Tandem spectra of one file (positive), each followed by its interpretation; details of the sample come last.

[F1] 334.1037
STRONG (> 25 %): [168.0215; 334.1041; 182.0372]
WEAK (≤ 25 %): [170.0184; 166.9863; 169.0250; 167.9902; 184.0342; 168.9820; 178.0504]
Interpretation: No annotation. Retention time: 13.6 min.

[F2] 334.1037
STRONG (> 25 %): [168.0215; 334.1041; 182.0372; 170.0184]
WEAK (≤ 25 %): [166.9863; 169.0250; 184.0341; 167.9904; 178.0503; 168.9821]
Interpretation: No annotation. Retention time: 13.6 min.

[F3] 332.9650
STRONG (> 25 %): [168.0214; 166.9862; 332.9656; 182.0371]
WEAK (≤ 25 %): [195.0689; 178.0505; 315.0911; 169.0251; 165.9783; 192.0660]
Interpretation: Not annotated. Retention time: 13.6 min.

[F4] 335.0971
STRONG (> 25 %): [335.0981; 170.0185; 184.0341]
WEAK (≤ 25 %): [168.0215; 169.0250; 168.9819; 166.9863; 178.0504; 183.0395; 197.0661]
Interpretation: Unassigned. Retention time: 13.7 min.

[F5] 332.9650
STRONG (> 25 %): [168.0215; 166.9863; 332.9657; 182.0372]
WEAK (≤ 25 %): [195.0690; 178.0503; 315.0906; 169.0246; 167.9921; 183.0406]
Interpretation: No annotation. Retention time: 13.7 min.

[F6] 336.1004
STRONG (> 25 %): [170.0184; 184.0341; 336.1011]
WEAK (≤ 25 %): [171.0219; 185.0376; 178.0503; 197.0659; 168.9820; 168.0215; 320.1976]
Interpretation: Not annotated. Retention time: 13.7 min.

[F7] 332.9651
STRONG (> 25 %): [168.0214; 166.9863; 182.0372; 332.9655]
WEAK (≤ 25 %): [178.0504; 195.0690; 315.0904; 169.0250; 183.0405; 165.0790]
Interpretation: No annotation. Retention time: 13.7 min.

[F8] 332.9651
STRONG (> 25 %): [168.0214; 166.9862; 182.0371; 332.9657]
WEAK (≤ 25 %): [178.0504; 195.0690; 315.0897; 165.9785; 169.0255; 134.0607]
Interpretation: Unknown. Retention time: 13.7 min.

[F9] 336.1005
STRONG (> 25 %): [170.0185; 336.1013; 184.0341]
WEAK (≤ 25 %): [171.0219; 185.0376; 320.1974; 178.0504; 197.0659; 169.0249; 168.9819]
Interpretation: Not annotated. Retention time: 13.7 min.

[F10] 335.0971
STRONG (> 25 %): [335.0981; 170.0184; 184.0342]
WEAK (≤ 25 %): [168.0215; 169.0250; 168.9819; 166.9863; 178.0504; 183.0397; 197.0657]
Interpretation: No confident match or formula. Retention time: 13.8 min.

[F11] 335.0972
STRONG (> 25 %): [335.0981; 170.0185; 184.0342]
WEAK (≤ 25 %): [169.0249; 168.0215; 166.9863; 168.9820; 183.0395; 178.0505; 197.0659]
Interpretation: Unassigned. Retention time: 13.8 min.

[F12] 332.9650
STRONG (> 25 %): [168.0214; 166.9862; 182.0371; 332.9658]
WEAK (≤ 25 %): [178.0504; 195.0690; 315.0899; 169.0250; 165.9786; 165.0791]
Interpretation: No annotation. Retention time: 13.8 min.

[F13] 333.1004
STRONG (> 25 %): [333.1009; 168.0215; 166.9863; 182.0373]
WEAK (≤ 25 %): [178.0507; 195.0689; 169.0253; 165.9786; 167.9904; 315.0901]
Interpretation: Unknown. Retention time: 13.8 min.

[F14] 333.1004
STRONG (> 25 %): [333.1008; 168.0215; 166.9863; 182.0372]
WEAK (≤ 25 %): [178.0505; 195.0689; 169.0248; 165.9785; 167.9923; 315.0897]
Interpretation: Not annotated. Retention time: 13.8 min.

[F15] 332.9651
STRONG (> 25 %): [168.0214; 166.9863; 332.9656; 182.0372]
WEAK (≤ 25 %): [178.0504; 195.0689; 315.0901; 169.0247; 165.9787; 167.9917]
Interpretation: Unassigned. Retention time: 13.8 min.

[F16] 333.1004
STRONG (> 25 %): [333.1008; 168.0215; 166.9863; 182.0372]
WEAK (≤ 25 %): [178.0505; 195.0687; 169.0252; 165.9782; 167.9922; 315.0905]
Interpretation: Unassigned. Retention time: 13.8 min.

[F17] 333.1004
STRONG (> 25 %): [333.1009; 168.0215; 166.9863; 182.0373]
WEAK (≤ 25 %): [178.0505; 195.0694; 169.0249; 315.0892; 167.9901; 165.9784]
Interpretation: No confident match or formula. Retention time: 13.9 min.

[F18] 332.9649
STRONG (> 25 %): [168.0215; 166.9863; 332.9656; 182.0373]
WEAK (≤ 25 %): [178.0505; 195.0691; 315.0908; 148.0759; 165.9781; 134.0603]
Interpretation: Unknown. Retention time: 13.9 min.

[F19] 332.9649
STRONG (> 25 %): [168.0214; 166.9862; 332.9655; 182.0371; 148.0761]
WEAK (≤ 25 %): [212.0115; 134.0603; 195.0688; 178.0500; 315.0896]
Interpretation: Unknown. Retention time: 14.0 min.

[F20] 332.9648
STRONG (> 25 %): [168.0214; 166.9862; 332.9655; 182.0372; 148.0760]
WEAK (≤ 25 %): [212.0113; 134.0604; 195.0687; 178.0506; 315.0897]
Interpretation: Unknown. Retention time: 14.0 min.

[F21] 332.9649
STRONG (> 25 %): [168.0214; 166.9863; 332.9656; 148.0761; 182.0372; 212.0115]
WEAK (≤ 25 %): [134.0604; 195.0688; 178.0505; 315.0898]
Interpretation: No confident match or formula. Retention time: 14.1 min.

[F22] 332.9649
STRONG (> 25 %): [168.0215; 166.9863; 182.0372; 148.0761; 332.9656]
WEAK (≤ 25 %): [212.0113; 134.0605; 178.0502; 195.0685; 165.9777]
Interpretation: Unassigned. Retention time: 14.1 min.

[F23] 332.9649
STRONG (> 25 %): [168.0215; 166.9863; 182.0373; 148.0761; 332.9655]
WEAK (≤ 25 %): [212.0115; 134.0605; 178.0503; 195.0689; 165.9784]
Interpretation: No annotation. Retention time: 14.1 min.

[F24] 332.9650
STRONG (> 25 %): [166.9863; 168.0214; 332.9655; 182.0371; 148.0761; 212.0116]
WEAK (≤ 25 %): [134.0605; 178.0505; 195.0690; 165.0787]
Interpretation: Not annotated. Retention time: 14.1 min.

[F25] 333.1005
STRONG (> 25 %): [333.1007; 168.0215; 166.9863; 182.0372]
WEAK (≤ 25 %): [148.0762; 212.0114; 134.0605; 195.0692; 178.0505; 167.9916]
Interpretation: Unknown. Retention time: 14.1 min.

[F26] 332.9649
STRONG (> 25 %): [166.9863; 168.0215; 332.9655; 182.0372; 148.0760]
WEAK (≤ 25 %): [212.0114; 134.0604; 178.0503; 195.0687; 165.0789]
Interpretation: Unknown. Retention time: 14.1 min.

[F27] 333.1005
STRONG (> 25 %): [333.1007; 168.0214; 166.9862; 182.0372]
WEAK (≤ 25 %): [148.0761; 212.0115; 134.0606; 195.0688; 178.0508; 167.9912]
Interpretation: Unknown. Retention time: 14.1 min.

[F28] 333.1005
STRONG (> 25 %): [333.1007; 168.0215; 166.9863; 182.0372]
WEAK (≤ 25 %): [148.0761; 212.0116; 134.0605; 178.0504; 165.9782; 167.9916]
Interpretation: No confident match or formula. Retention time: 14.2 min.

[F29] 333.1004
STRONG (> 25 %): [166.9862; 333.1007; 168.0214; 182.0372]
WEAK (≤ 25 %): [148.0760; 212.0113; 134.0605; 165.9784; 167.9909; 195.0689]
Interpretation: Unassigned. Retention time: 14.2 min.

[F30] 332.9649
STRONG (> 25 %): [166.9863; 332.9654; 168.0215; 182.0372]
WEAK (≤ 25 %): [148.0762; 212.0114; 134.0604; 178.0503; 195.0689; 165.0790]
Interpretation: No confident match or formula. Retention time: 14.2 min.

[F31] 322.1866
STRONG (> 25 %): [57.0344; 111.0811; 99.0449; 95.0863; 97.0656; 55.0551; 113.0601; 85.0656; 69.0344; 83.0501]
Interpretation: Likely formula C14H24O7 ([M+NH4]+, ion C14H28NO7+). Retention time: 14.2 min.
Chance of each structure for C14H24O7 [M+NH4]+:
7% OCC(COCC1CO1)(COCC1CO1)COCC1CO1
3% 1,2,4-tris(oxiran-2-ylmethoxy)pentan-3-ol, CC(OCC1CO1)C(O)C(COCC1CO1)OCC1CO1
90% not listed

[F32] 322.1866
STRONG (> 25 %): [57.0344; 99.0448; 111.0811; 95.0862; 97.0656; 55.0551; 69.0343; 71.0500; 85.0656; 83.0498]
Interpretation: Likely formula C14H24O7 ([M+NH4]+, ion C14H28NO7+). Retention time: 14.3 min.
Chance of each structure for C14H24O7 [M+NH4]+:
7% OCC(COCC1CO1)(COCC1CO1)COCC1CO1
3% 1,2,4-tris(oxiran-2-ylmethoxy)pentan-3-ol, CC(OCC1CO1)C(O)C(COCC1CO1)OCC1CO1
90% not listed

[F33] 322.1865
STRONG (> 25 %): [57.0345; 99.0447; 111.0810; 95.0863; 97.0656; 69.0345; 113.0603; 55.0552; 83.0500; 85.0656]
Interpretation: Likely formula C14H24O7 ([M+NH4]+, ion C14H28NO7+). Retention time: 14.3 min.
Chance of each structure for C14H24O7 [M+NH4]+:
7% OCC(COCC1CO1)(COCC1CO1)COCC1CO1
3% 1,2,4-tris(oxiran-2-ylmethoxy)pentan-3-ol, CC(OCC1CO1)C(O)C(COCC1CO1)OCC1CO1
90% not listed

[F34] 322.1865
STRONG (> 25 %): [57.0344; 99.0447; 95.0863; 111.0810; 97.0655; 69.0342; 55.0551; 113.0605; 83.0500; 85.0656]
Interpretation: Likely formula C14H24O7 ([M+NH4]+, ion C14H28NO7+). Retention time: 14.3 min.
Chance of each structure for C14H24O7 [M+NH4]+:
7% OCC(COCC1CO1)(COCC1CO1)COCC1CO1
3% 1,2,4-tris(oxiran-2-ylmethoxy)pentan-3-ol, CC(OCC1CO1)C(O)C(COCC1CO1)OCC1CO1
90% not listed

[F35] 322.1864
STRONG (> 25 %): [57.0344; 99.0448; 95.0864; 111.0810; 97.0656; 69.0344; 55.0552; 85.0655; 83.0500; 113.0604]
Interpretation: Likely formula C14H24O7 ([M+NH4]+, ion C14H28NO7+). Retention time: 14.3 min.
Chance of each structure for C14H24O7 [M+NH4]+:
7% OCC(COCC1CO1)(COCC1CO1)COCC1CO1
3% 1,2,4-tris(oxiran-2-ylmethoxy)pentan-3-ol, CC(OCC1CO1)C(O)C(COCC1CO1)OCC1CO1
90% not listed

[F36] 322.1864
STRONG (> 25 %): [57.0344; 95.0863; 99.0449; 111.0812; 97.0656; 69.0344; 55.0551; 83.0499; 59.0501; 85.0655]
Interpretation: Likely formula C14H24O7 ([M+NH4]+, ion C14H28NO7+). Retention time: 14.3 min.
Chance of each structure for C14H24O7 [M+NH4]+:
7% OCC(COCC1CO1)(COCC1CO1)COCC1CO1
3% 1,2,4-tris(oxiran-2-ylmethoxy)pentan-3-ol, CC(OCC1CO1)C(O)C(COCC1CO1)OCC1CO1
90% not listed

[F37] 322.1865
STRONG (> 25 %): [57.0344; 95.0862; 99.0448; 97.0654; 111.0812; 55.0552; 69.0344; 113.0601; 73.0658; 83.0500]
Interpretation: Likely formula C14H24O7 ([M+NH4]+, ion C14H28NO7+). Retention time: 14.3 min.
Chance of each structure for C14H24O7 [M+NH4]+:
7% OCC(COCC1CO1)(COCC1CO1)COCC1CO1
3% 1,2,4-tris(oxiran-2-ylmethoxy)pentan-3-ol, CC(OCC1CO1)C(O)C(COCC1CO1)OCC1CO1
90% not listed

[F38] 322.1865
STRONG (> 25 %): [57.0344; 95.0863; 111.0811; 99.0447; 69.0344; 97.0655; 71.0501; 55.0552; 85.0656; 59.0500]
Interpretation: Likely formula C14H24O7 ([M+NH4]+, ion C14H28NO7+). Retention time: 14.3 min.
Chance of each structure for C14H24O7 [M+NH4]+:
7% OCC(COCC1CO1)(COCC1CO1)COCC1CO1
3% 1,2,4-tris(oxiran-2-ylmethoxy)pentan-3-ol, CC(OCC1CO1)C(O)C(COCC1CO1)OCC1CO1
90% not listed

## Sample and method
Method: hydroxyl derivatization
Run type: blank
Title: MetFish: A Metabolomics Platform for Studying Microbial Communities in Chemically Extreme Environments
